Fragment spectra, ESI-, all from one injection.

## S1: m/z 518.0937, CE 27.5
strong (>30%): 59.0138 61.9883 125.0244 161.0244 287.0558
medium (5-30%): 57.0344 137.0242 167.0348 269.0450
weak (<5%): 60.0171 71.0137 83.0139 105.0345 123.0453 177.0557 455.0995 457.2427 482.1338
Fragment formulas: 287.0558 C15H11O6-, 167.0348 C8H7O4-, 161.0244 C9H5O3-, 125.0244 C6H5O3-, 59.0138 C2H3O2-, 57.0344 C3H5O-. Formula only (level 4): ion C23H20NO13-; adduct uncertain.

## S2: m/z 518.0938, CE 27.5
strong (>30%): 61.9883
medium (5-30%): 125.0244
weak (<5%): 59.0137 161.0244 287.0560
Fragments: 161.0244 C9H5O3-, 125.0244 C6H5O3-. Level 4: C23H20NO13-.

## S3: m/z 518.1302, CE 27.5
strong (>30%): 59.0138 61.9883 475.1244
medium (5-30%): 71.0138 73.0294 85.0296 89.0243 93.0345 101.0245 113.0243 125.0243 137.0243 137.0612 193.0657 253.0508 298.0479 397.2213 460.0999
Peaks explained: 475.1244 C23H23O11-, 137.0243 C7H5O3-, 71.0138 C3H3O2-, 59.0138 C2H3O2-. Level 4: C24H24NO12-.

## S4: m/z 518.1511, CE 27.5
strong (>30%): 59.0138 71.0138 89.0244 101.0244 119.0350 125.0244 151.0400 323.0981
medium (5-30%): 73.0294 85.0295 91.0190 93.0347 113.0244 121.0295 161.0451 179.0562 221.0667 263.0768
Composition C21H28NO14-; not identified further.

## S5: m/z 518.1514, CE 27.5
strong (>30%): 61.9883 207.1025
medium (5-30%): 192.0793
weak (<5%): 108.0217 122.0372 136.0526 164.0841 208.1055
Formula only (level 4): ion C21H28NO14-; adduct uncertain.

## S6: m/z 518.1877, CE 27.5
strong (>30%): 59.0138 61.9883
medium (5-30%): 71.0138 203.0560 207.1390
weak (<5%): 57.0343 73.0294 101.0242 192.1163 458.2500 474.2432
Main product ions: 207.1390 C13H19O2-, 203.0560 C8H11O6-, 101.0242 C4H5O3-, 71.0138 C3H3O2-, 59.0138 C2H3O2-. Ion formula probably C22H32NO13-.

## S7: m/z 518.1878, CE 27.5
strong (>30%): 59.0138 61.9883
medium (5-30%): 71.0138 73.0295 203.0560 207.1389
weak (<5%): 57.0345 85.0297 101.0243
Fragment formulas: 207.1389 C13H19O2-, 59.0138 C2H3O2-. Ion formula probably C22H32NO13-.

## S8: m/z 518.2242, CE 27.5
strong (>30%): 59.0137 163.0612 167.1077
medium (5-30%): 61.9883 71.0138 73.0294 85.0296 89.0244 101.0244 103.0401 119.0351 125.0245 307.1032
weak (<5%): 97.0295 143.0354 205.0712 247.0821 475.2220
Fragments: 307.1032 C12H19O9-, 167.1077 C10H15O2-, 163.0612 C6H11O5-, 103.0401 C4H7O3-, 101.0244 C4H5O3-, 59.0137 C2H3O2-. Ion formula probably C23H36NO12-.

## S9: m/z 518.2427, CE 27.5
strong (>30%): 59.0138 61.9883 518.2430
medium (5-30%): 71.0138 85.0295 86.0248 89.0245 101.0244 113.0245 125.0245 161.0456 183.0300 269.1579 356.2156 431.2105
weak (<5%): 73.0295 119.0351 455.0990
Main product ions: 86.0248 C3H4NO2-, 71.0138 C3H3O2-, 59.0138 C2H3O2-. Composition C24H40NO9S-; not identified further.

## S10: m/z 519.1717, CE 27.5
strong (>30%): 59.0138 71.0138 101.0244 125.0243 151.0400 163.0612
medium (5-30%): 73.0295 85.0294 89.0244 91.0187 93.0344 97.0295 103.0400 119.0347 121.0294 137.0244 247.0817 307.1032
Fragments: 151.0400 C8H7O3-, 125.0243 C6H5O3-, 103.0400 C4H7O3-, 101.0244 C4H5O3-, 71.0138 C3H3O2-, 59.0138 C2H3O2-. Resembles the [M+HCOO]- spectrum of Gaultherin (COC(=O)c1ccccc1OC1OC(COC2OCC(O)C(O)C2O)C(O)C(O)C1O, m/z 491.1406); the precursor differs by +C2H4. Likely C21H30O12, observed as [M+HCOO]-. The formula is firmer than the structure. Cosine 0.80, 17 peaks.

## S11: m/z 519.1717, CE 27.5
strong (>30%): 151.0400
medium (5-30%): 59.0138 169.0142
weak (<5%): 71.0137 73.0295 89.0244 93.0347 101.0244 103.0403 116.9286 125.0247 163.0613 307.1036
Composition C22H31O14-; not identified further.

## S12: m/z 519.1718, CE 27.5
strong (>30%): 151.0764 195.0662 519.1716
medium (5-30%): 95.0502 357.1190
Main product ions: 357.1190 C16H21O9-, 195.0662 C10H11O4-, 151.0764 C9H11O2-, 95.0502 C6H7O-. Ion C22H31O14-, likely [M-H]- of C22H32O14; structure open. Class: Organooxygen compounds.

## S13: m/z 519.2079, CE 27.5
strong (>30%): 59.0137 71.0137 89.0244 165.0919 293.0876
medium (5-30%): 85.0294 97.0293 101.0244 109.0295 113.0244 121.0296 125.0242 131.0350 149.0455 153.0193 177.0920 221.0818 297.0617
Ion C23H35O13-, likely [M+CH3COO]- of C21H32O11; structure open.

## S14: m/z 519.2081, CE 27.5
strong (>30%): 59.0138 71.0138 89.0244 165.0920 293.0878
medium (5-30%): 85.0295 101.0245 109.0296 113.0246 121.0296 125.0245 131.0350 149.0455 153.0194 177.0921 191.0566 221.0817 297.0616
Fragments: 293.0878 C11H17O9-, 165.0920 C10H13O2-, 89.0244 C3H5O3-, 59.0138 C2H3O2-. Ion C23H35O13-, likely [M+CH3COO]- of C21H32O11; structure open.

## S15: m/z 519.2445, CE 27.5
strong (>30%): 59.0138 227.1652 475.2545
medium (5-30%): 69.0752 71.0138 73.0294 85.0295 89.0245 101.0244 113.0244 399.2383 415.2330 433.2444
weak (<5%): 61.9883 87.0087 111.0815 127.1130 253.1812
Peaks explained: 475.2545 C23H39O10-, 433.2444 C21H37O9-, 227.1652 C13H23O3-, 59.0138 C2H3O2-. Ion C24H39O12-, likely [M-H]- of C24H40O12; structure open.

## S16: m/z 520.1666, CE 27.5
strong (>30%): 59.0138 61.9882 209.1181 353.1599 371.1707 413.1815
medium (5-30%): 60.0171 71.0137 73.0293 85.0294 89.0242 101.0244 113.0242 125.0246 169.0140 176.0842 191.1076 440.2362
Assigned ions: 413.1815 C20H29O9-, 209.1181 C12H17O3-, 59.0138 C2H3O2-. The ion is best explained as C21H30NO14-.

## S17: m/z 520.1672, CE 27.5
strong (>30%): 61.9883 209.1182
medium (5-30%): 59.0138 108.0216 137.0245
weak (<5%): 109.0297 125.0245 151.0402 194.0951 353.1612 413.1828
Fragments: 209.1182 C12H17O3-, 137.0245 C7H5O3-, 59.0138 C2H3O2-. Precursor ion composition C21H30NO14-; no structure assigned.

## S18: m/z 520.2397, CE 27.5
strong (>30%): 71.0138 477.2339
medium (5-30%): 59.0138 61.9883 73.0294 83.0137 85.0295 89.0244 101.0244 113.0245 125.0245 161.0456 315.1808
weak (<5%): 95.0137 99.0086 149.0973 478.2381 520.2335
Fragment formulas: 477.2339 C22H37O11-, 101.0244 C4H5O3-, 71.0138 C3H3O2-, 59.0138 C2H3O2-. Composition C23H38NO12-; not identified further.

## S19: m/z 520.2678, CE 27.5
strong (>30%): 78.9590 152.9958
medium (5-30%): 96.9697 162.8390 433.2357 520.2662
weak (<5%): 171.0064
Fragments: 152.9958 C3H6O5P-, 78.9590 O3P-. Ion C24H43NO9P-, likely [M-H]- of C24H44NO9P; structure open. Class: Glycerophospholipids.

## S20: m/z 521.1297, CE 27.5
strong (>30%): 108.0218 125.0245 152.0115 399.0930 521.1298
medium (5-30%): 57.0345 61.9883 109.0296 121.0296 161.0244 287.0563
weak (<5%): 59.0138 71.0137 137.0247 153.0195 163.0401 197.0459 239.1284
Fragments: 399.0930 C17H19O11-, 161.0244 C9H5O3-, 125.0245 C6H5O3-, 121.0296 C7H5O2-. Composition C24H25O13-; not identified further.

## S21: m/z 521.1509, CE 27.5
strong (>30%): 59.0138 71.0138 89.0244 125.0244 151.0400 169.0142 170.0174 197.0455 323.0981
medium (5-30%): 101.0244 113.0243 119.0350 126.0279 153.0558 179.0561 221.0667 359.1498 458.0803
Main product ions: 169.0142 C7H5O5-, 125.0244 C6H5O3-, 59.0138 C2H3O2-. Ion formula probably C21H29O15-.

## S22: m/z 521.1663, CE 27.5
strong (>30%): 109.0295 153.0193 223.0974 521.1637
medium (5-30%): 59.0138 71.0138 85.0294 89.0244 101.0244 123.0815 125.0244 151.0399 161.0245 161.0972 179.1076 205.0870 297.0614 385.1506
Assigned ions: 223.0974 C12H15O4-, 153.0193 C7H5O4-, 109.0295 C6H5O2-. Ion C25H29O12-, likely [M-H]- of C25H30O12; structure open.

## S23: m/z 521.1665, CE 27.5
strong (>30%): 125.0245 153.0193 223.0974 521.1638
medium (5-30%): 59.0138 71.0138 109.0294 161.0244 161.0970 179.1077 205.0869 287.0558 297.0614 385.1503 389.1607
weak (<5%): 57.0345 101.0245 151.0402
Main product ions: 223.0974 C12H15O4-, 153.0193 C7H5O4-, 125.0245 C6H5O3-. Ion C25H29O12-, likely [M-H]- of C25H30O12; structure open.

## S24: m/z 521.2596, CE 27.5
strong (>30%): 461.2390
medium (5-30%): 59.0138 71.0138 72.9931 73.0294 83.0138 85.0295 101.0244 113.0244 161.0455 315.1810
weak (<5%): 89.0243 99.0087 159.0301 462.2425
Fragment formulas: 461.2390 C22H37O10-, 59.0138 C2H3O2-. Ion C24H41O12-, likely [M+CH3COO]- of C22H38O10; structure open.

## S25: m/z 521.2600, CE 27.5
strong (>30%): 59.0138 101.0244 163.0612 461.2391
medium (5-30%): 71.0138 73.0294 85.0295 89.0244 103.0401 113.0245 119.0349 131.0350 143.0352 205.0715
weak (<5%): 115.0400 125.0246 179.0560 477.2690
Fragments: 461.2391 C22H37O10-, 163.0612 C6H11O5-, 101.0244 C4H5O3-, 59.0138 C2H3O2-. Composition C24H41O12-; not identified further.

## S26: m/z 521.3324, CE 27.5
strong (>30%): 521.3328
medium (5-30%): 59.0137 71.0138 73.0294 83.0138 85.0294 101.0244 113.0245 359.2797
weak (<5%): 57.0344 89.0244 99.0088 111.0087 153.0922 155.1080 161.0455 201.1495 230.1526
Ion C26H49O10-, likely [M-H]- of C26H50O10; structure open.

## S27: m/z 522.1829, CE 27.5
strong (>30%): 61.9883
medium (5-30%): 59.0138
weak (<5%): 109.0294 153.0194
Level 4: C21H32NO14-.

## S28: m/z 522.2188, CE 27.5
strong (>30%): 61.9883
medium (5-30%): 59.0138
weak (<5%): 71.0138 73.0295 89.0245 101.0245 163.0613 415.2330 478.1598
Fragment formulas: 101.0245 C4H5O3-, 59.0138 C2H3O2-. Formula only (level 4): ion C22H36NO13-; adduct uncertain.

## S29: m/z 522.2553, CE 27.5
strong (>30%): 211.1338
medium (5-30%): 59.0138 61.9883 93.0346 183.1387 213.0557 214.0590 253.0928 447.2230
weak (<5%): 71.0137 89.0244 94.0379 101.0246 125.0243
Assigned ions: 447.2230 C21H35O10-, 211.1338 C12H19O3-. Ion formula probably C23H40NO12-.

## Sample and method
Organism listed for the study: Ardisia japonica
MS platform: Q Exactive
Project: Reference metabolome of Ardisia japonica, several tissues, redundant spectra removed
